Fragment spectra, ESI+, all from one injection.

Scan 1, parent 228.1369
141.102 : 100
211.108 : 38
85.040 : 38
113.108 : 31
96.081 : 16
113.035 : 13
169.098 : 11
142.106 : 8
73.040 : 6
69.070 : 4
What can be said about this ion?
C10H18N3O3+; most likely C10H17N3O3 as [M+H]+. No structure assigned. (p = 0.97). tR 10.9 min.
Fragment ions: m/z 69.070 C5H9+; m/z 73.040 C2H5N2O+; m/z 85.040 C3H5N2O+; m/z 96.081 C6H10N+; m/z 113.035 C4H5N2O2+; m/z 113.108 C6H13N2+; m/z 141.102 C7H13N2O+ (C3H5NO2 lost); m/z 169.098 C8H13N2O2+ (C2H5NO lost); m/z 211.108 C10H15N2O3+ (NH3 lost)
Candidates for C10H17N3O3 [M+H]+, with the chance of each: Cordycedipeptide A, CCC(C)C1NC(=O)C(CC(N)=O)NC1=O: 0.38; CC(C)CC1NC(=O)C(CC(N)=O)NC1=O: 0.18; not listed: 0.44

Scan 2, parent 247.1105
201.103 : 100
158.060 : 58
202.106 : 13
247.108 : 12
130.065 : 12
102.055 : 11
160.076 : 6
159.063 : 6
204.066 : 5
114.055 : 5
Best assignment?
C13H15N2O3+; most likely C13H14N2O3 as [M+H]+. No structure assigned. (p = 0.94). tR 10.9 min.
Fragment ions: m/z 102.055 C4H8NO2+; m/z 114.055 C5H8NO2+; m/z 130.065 C9H8N+; m/z 158.060 C10H8NO+ (C3H7NO2 lost); m/z 160.076 C10H10NO+ (C3H5NO2 lost); m/z 201.103 C12H13N2O+ (CH2O2 lost); m/z 204.066 C11H10NO3+ (C2H5N lost); m/z 247.108 C13H15N2O3+ (precursor)
Candidates for C13H14N2O3 [M+H]+, with the chance of each: CC1NC(C(=O)O)CC12C(=O)Nc1ccccc12 (in silico): 0.10; CC1NC(C)C2(OC1=O)C(=O)Nc1ccccc12 (in silico): 0.03; not listed: 0.87

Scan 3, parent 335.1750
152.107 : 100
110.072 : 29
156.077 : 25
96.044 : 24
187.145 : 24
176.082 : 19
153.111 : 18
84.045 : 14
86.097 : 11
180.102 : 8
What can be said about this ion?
The ion is C16H23N4O4+. (p = 0.99). tR 10.9 min.
Fragment ions: m/z 84.045 C4H6NO+; m/z 86.097 C5H12N+; m/z 96.044 C5H6NO+; m/z 110.072 C5H8N3+; m/z 152.107 C9H14NO+; m/z 156.077 C6H10N3O2+; m/z 176.082 C9H10N3O+; m/z 180.102 C10H14NO2+; m/z 187.145 C9H19N2O2+

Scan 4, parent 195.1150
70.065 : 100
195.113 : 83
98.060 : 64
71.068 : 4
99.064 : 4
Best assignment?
The ion is C10H15N2O2+. (p = 1.00). tR 11.0 min.
Fragment ions: m/z 70.065 C4H8N+; m/z 98.060 C5H8NO+ (C5H7NO lost); m/z 195.113 C10H15N2O2+ (precursor)

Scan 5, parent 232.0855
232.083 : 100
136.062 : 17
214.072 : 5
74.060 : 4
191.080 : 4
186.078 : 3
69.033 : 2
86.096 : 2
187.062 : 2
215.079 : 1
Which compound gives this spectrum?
C10H10N5O2+; most likely C10H9N5O2 as [M+H]+. No structure assigned. Class: Imidazopyrimidines. (p = 0.81). tR 11.0 min.
Fragment ions: m/z 69.033 C4H5O+; m/z 136.062 C5H6N5+ (C5H4O2 lost); m/z 186.078 C9H8N5+ (CH2O2 lost); m/z 187.062 C9H7N4O+ (CH3NO lost); m/z 191.080 C8H9N5O+•; m/z 214.072 C10H8N5O+ (H2O lost); m/z 232.083 C10H10N5O2+ (precursor)
Candidates for C10H9N5O2 [M+H]+, with the chance of each: [5-(6-aminopurin-9-yl)furan-2-yl]methanol, Nc1ncnc2c1ncn2-c1ccc(CO)o1: 0.18; not listed: 0.82

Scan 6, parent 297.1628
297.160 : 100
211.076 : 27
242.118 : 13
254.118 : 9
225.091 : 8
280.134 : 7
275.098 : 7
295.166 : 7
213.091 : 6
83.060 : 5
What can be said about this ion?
C18H21N2O2+; most likely C18H20N2O2 as [M+H]+. No structure assigned. (p = 0.97). tR 11.1 min.
Fragment ions: m/z 83.060 C4H7N2+; m/z 211.076 C14H11O2+ (C4H10N2 lost); m/z 213.091 C14H13O2+ (C4H8N2 lost); m/z 225.091 C15H13O2+ (C3H8N2 lost); m/z 242.118 C15H16NO2+ (C3H5N lost); m/z 254.118 C16H16NO2+ (C2H5N lost); m/z 280.134 C18H18NO2+ (NH3 lost); m/z 297.160 C18H21N2O2+ (precursor)
Candidates for C18H20N2O2 [M+H]+, with the chance of each: Piperazinomycin, Oc1ccc2cc1Oc1ccc(cc1)CC1CNC(CN1)C2: 0.10; Oc1cccc2c1Oc1ccc(cc1)CC1CNC(CN1)C2: 0.08; Oc1ccc2cc1Oc1cccc(c1)CC1CNC(CN1)C2: 0.03; not listed: 0.79

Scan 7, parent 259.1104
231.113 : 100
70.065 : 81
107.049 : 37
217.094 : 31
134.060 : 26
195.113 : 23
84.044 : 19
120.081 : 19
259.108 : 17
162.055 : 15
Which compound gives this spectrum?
C14H15N2O3+; most likely C14H14N2O3 as [M+H]+. No structure assigned. (p = 0.94). tR 11.1 min.
Fragment ions: m/z 70.065 C4H8N+; m/z 84.044 C4H6NO+; m/z 107.049 C7H7O+; m/z 120.081 C8H10N+; m/z 134.060 C8H8NO+; m/z 162.055 C9H8NO2+ (C5H7NO lost); m/z 231.113 C13H15N2O2+ (CO lost); m/z 259.108 C14H15N2O3+ (precursor)
Candidates for C14H14N2O3 [M+H]+, with the chance of each: O=C1NC(=Cc2ccc(O)cc2)C(=O)N2CCCC12 (in silico): 0.16; not listed: 0.84

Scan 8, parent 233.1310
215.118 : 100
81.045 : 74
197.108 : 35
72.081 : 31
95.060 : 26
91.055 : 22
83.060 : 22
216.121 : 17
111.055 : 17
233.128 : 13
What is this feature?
C13H17N2O2+; most likely C13H16N2O2 as [M+H]+. No structure assigned. (p = 0.98). tR 11.3 min.
Fragment ions: m/z 72.081 C4H10N+; m/z 81.045 C4H5N2+; m/z 83.060 C4H7N2+; m/z 91.055 C7H7+; m/z 95.060 C5H7N2+; m/z 111.055 C5H7N2O+; m/z 197.108 C13H13N2+ (2 H2O lost); m/z 215.118 C13H15N2O+ (H2O lost); m/z 233.128 C13H17N2O2+ (precursor)

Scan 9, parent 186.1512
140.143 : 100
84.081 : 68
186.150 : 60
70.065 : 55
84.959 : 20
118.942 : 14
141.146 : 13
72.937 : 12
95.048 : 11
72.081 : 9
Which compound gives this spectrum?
C10H20NO2+; most likely C10H19NO2 as [M+H]+. No structure assigned. (p = 0.98). tR 11.3 min.
Fragment ions: m/z 70.065 C4H8N+; m/z 72.081 C4H10N+; m/z 84.081 C5H10N+; m/z 95.048 C6H7O+ (C4H13NO lost); m/z 140.143 C9H18N+ (CH2O2 lost); m/z 186.150 C10H20NO2+ (precursor)

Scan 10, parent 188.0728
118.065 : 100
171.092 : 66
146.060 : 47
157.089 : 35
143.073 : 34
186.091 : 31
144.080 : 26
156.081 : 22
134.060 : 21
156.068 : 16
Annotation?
The ion is C11H10NO2+. (p = 1.00). tR 11.4 min.
Fragment ions: m/z 118.065 C8H8N+ (C3H2O2 lost); m/z 134.060 C8H8NO+ (C3H2O lost); m/z 143.073 C10H9N+•; m/z 144.080 C10H10N+ (CO2 lost); m/z 146.060 C9H8NO+ (C2H2O lost)

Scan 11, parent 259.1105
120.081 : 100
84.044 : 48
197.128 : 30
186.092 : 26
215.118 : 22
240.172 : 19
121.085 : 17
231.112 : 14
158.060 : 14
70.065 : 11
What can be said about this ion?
Ion formula probably C14H15N2O3+. Class: Carboxylic acids and derivatives. (p = 0.64). tR 11.4 min.
Fragment ions: m/z 70.065 C4H8N+; m/z 84.044 C4H6NO+; m/z 120.081 C8H10N+; m/z 158.060 C10H8NO+; m/z 186.092 C12H12NO+ (C2H3NO2 lost); m/z 215.118 C13H15N2O+ (CO2 lost); m/z 231.112 C13H15N2O2+ (CO lost)

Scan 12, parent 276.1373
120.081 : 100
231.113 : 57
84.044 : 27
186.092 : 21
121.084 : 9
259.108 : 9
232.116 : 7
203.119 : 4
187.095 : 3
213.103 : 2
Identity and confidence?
The ion is C14H18N3O3+. (p = 1.00). tR 11.4 min.
Fragment ions: m/z 84.044 C4H6NO+; m/z 120.081 C8H10N+; m/z 186.092 C12H12NO+ (C2H6N2O2 lost); m/z 231.113 C13H15N2O2+ (CH3NO lost); m/z 259.108 C14H15N2O3+ (NH3 lost)
Candidates for C14H17N3O3 [M+H]+, with the chance of each: Cyclo(S-Phe-S-Gln), NC(=O)CCC1NC(=O)C(Cc2ccccc2)NC1=O: 0.30; not listed: 0.70

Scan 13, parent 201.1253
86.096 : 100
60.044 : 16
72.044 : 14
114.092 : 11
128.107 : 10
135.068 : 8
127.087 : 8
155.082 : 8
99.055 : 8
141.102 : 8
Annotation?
The ion is C9H17N2O3+. (p = 1.00). tR 11.5 min.
Fragment ions: m/z 60.044 C2H6NO+; m/z 72.044 C3H6NO+; m/z 86.096 C5H12N+; m/z 99.055 C4H7N2O+; m/z 114.092 C6H12NO+ (C3H5NO2 lost); m/z 127.087 C6H11N2O+ (C3H6O2 lost); m/z 128.107 C7H14NO+ (C2H3NO2 lost); m/z 141.102 C7H13N2O+ (C2H4O2 lost); m/z 155.082 C7H11N2O2+ (C2H6O lost)

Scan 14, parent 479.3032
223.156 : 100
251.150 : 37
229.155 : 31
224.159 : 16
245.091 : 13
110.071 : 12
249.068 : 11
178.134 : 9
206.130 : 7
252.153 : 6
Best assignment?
The ion is C23H39N6O5+. (p = 0.94). tR 11.6 min.
Fragment ions: m/z 110.071 C5H8N3+; m/z 178.134 C10H16N3+; m/z 206.130 C11H16N3O+; m/z 229.155 C11H21N2O3+; m/z 249.068 C15H9N2O2+; m/z 251.150 C12H19N4O2+

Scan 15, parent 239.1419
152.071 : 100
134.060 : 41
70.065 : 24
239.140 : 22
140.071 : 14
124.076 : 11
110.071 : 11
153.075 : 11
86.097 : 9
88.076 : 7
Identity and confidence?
C12H19N2O3+; most likely C12H18N2O3 as [M+H]+. No structure assigned. Class: Pyridines and derivatives. (p = 0.93). tR 11.7 min.
Fragment ions: m/z 70.065 C4H8N+; m/z 86.097 C5H12N+; m/z 88.076 C4H10NO+; m/z 124.076 C7H10NO+; m/z 134.060 C8H8NO+; m/z 140.071 C7H10NO2+ (C5H9NO lost); m/z 152.071 C8H10NO2+ (C4H9NO lost); m/z 239.140 C12H19N2O3+ (precursor)
Candidates for C12H18N2O3 [M+H]+, with the chance of each: CCCC(=O)NCc1c(CO)cnc(C)c1O (in silico): 0.07; Cc1ncc(CO)c(CNC(=O)C(C)C)c1O: 0.05; not listed: 0.88

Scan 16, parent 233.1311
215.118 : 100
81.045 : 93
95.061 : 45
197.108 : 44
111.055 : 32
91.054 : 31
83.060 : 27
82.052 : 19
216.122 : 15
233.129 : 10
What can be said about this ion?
C13H17N2O2+; most likely C13H16N2O2 as [M+H]+. No structure assigned. Class: Benzene and substituted derivatives. (p = 1.00). tR 11.7 min.
Fragment ions: m/z 81.045 C4H5N2+; m/z 83.060 C4H7N2+; m/z 91.054 C7H7+; m/z 95.061 C5H7N2+; m/z 111.055 C5H7N2O+; m/z 197.108 C13H13N2+ (2 H2O lost); m/z 215.118 C13H15N2O+ (H2O lost); m/z 233.129 C13H17N2O2+ (precursor)

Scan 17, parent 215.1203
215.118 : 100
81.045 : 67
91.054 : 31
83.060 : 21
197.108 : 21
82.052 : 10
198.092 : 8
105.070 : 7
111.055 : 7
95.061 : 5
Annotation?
The ion is C13H15N2O+. (p = 1.00) Co-elutes with scan 16, which gives this ion as a fragment: possibly formed in the source. tR 11.7 min.
Fragment ions: m/z 81.045 C4H5N2+; m/z 83.060 C4H7N2+; m/z 91.054 C7H7+; m/z 95.061 C5H7N2+; m/z 105.070 C8H9+; m/z 111.055 C5H7N2O+; m/z 197.108 C13H13N2+ (H2O lost); m/z 198.092 C13H12NO+ (NH3 lost); m/z 215.118 C13H15N2O+ (precursor)

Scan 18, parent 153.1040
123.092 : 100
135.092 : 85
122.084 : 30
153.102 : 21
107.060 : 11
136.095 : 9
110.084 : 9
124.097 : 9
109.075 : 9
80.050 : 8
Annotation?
C8H13N2O+; most likely C8H12N2O as [M+H]+. No structure assigned. (p = 0.91). tR 11.7 min.
Fragment ions: m/z 80.050 C5H6N+ (C3H7NO lost); m/z 107.060 C6H7N2+ (C2H6O lost); m/z 109.075 C6H9N2+ (C2H4O lost); m/z 122.084 C7H10N2+•; m/z 123.092 C7H11N2+ (CH2O lost); m/z 135.092 C8H11N2+ (H2O lost); m/z 153.102 C8H13N2O+ (precursor)
Candidates for C8H12N2O [M+H]+, with the chance of each: 2-(3,6-dimethylpyrazin-2-yl)ethanol, Cc1cnc(C)c(CCO)n1: 0.14; CCc1cncc(CCO)n1 (in silico): 0.04; Cc1cnc(CCO)c(C)n1 (in silico): 0.03; CCc1cnc(CCO)cn1 (in silico): 0.03; not listed: 0.76

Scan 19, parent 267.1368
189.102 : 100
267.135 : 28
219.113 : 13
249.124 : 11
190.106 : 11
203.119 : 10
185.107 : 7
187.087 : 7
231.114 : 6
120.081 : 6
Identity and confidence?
C13H19N2O4+; most likely C13H18N2O4 as [M+H]+. No structure assigned. (p = 0.92). tR 11.8 min.
Fragment ions: m/z 120.081 C8H10N+; m/z 185.107 C12H13N2+ (CH6O4 lost); m/z 187.087 C11H11N2O+ (C2H8O3 lost); m/z 189.102 C11H13N2O+ (C2H6O3 lost); m/z 203.119 C12H15N2O+ (CH2O2 + H2O lost); m/z 219.113 C12H15N2O2+ (CH4O2 lost); m/z 231.114 C13H15N2O2+ (2 H2O lost); m/z 249.124 C13H17N2O3+ (H2O lost); m/z 267.135 C13H19N2O4+ (precursor)
Candidates for C13H18N2O4 [M+H]+, with the chance of each: Cc1cc2nc(C(O)C(O)C(O)CO)[nH]c2cc1C (in silico): 0.20; not listed: 0.80

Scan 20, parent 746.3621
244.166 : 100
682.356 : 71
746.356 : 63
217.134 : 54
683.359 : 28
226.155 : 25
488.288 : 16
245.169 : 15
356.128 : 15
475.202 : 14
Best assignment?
C35H52N7O9S+; most likely C35H51N7O9S as [M+H]+. No structure assigned. (p = 0.96). tR 11.8 min.
Fragment ions: m/z 217.134 C13H17N2O+; m/z 226.155 C11H20N3O2+; m/z 244.166 C11H22N3O3+; m/z 746.356 C35H52N7O9S+ (precursor)
Candidates for C35H51N7O9S [M+H]+, with the chance of each: CS(=O)CCC(NC(=O)C1CCC(=O)N1)C(=O)N1CCCC1C(=O)NC(Cc1ccccc1)C(=O)N1CCCC1C(=O)NC(CCCCN)C(=O)O (in silico): 0.20; not listed: 0.80

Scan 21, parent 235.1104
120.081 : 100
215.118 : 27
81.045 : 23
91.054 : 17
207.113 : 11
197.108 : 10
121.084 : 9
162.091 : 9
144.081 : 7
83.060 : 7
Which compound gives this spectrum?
C12H15N2O3+; most likely C12H14N2O3 as [M+H]+. No structure assigned. Class: Carboxylic acids and derivatives. (p = 0.96). tR 11.9 min.
Fragment ions: m/z 81.045 C4H5N2+; m/z 83.060 C4H7N2+; m/z 91.054 C7H7+; m/z 120.081 C8H10N+; m/z 144.081 C10H10N+ (C2H5NO3 lost); m/z 162.091 C10H12NO+ (C2H3NO2 lost); m/z 207.113 C11H15N2O2+ (CO lost)
Candidates for C12H14N2O3 [M+H]+, with the chance of each: CYCLO(-PHE-SER), O=C1NC(Cc2ccccc2)C(=O)NC1CO: 0.26; not listed: 0.74

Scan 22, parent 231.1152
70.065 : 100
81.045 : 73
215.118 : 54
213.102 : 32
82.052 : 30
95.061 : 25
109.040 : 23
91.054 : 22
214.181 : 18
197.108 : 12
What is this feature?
The ion is C13H15N2O2+. (p = 0.98). tR 12.0 min.
Fragment ions: m/z 70.065 C4H8N+; m/z 81.045 C4H5N2+; m/z 91.054 C7H7+; m/z 95.061 C5H7N2+; m/z 109.040 C5H5N2O+; m/z 213.102 C13H13N2O+ (H2O lost)

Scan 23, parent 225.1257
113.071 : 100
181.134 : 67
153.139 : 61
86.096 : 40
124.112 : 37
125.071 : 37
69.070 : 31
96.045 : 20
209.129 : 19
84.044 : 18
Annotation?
The ion is C11H17N2O3+. Another ion of the same compound would help confirm this. (p = 0.95). tR 12.0 min.
Fragment ions: m/z 69.070 C5H9+; m/z 84.044 C4H6NO+; m/z 86.096 C5H12N+; m/z 96.045 C5H6NO+; m/z 113.071 C5H9N2O+; m/z 124.112 C8H14N+; m/z 125.071 C6H9N2O+; m/z 153.139 C9H17N2+ (C2O3 lost); m/z 181.134 C10H17N2O+ (CO2 lost)

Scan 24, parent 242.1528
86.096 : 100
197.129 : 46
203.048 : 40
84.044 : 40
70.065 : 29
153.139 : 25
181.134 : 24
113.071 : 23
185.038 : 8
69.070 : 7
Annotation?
The ion is C11H20N3O3+. (p = 1.00). tR 12.0 min.
Fragment ions: m/z 69.070 C5H9+; m/z 70.065 C4H8N+; m/z 84.044 C4H6NO+; m/z 86.096 C5H12N+; m/z 113.071 C5H9N2O+; m/z 153.139 C9H17N2+ (C2H3NO3 lost); m/z 181.134 C10H17N2O+ (CH3NO2 lost); m/z 197.129 C10H17N2O2+ (CH3NO lost)
Candidates for C11H19N3O3 [M+H]+, with the chance of each: CC(C)CC1NC(=O)C(CCC(N)=O)NC1=O: 0.50; CC(C)CC(NC(=O)C1CCC(=O)N1)C(N)=O: 0.14; not listed: 0.36

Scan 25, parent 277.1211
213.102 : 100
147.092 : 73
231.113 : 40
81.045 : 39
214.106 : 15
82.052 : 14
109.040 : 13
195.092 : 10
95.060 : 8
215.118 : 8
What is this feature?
C14H17N2O4+; most likely C14H16N2O4 as [M+H]+. No structure assigned. (p = 0.98). tR 12.1 min.
Fragment ions: m/z 81.045 C4H5N2+; m/z 95.060 C5H7N2+; m/z 109.040 C5H5N2O+; m/z 147.092 C9H11N2+; m/z 195.092 C13H11N2+ (CH6O4 lost); m/z 213.102 C13H13N2O+ (CH2O2 + H2O lost); m/z 215.118 C13H15N2O+ (CH2O3 lost); m/z 231.113 C13H15N2O2+ (CH2O2 lost)

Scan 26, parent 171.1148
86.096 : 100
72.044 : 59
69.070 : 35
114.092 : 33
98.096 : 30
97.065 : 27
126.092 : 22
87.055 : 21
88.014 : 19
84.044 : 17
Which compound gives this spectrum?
C8H15N2O2+; most likely C8H14N2O2 as [M+H]+. No structure assigned. (p = 0.97). tR 12.1 min.
Fragment ions: m/z 69.070 C5H9+; m/z 72.044 C3H6NO+ (C5H9NO lost); m/z 84.044 C4H6NO+ (C4H9NO lost); m/z 86.096 C5H12N+ (C3H3NO2 lost); m/z 87.055 C3H7N2O+ (C5H8O lost); m/z 97.065 C6H9O+ (C2H6N2O lost); m/z 98.096 C6H12N+ (C2H3NO2 lost); m/z 114.092 C6H12NO+ (C2H3NO lost); m/z 126.092 C7H12NO+ (CH3NO lost)
Candidates for C8H14N2O2 [M+H]+, with the chance of each: 3-(2-methylpropyl)piperazine-2,5-dione, CC(C)CC1NC(=O)CNC1=O: 0.10; not listed: 0.90

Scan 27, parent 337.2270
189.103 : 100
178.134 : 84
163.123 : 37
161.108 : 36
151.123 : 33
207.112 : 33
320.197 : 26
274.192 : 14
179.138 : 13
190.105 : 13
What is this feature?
C17H29N4O3+; most likely C17H28N4O3 as [M+H]+. No structure assigned. Class: Carboxylic acids and derivatives. (p = 0.96). tR 12.2 min.
Fragment ions: m/z 151.123 C9H15N2+; m/z 161.108 C10H13N2+; m/z 163.123 C10H15N2+; m/z 178.134 C10H16N3+; m/z 189.103 C11H13N2O+; m/z 207.112 C11H15N2O2+; m/z 274.192 C16H24N3O+ (CH5NO2 lost); m/z 320.197 C17H26N3O3+ (NH3 lost)

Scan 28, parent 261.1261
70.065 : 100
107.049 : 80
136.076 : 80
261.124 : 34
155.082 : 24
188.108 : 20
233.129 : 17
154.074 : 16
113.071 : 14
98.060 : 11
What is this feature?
The ion is C14H17N2O3+. (p = 1.00). tR 12.3 min.
Fragment ions: m/z 70.065 C4H8N+; m/z 98.060 C5H8NO+; m/z 107.049 C7H7O+; m/z 113.071 C5H9N2O+; m/z 136.076 C8H10NO+; m/z 154.074 C7H10N2O2+•; m/z 155.082 C7H11N2O2+; m/z 188.108 C12H14NO+ (C2H3NO2 lost); m/z 233.129 C13H17N2O2+ (CO lost); m/z 261.124 C14H17N2O3+ (precursor)

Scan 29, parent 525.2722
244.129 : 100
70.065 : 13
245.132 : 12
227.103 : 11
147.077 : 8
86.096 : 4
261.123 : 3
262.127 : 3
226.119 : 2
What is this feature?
The ion is C23H37N6O8+. (p = 0.94). tR 12.3 min.
Fragment ions: m/z 70.065 C4H8N+; m/z 86.096 C5H12N+; m/z 147.077 C5H11N2O3+; m/z 244.129 C10H18N3O4+

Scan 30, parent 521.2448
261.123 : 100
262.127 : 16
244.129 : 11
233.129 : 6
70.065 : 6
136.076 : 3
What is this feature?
The ion is C28H33N4O6+. (p = 1.00). tR 12.4 min.
Fragment ions: m/z 70.065 C4H8N+; m/z 233.129 C13H17N2O2+; m/z 244.129 C10H18N3O4+; m/z 261.123 C14H17N2O3+

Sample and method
Source: Nocardia
MS platform: maXis
Preparation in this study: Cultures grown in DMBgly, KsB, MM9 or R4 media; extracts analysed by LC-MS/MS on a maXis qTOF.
Medium: MM9
Strain: IFM0406
Dataset: Dataset Creation from GNPS Molcular Networking - Pseudomonas, streptomycetes, and Nocardia spp.
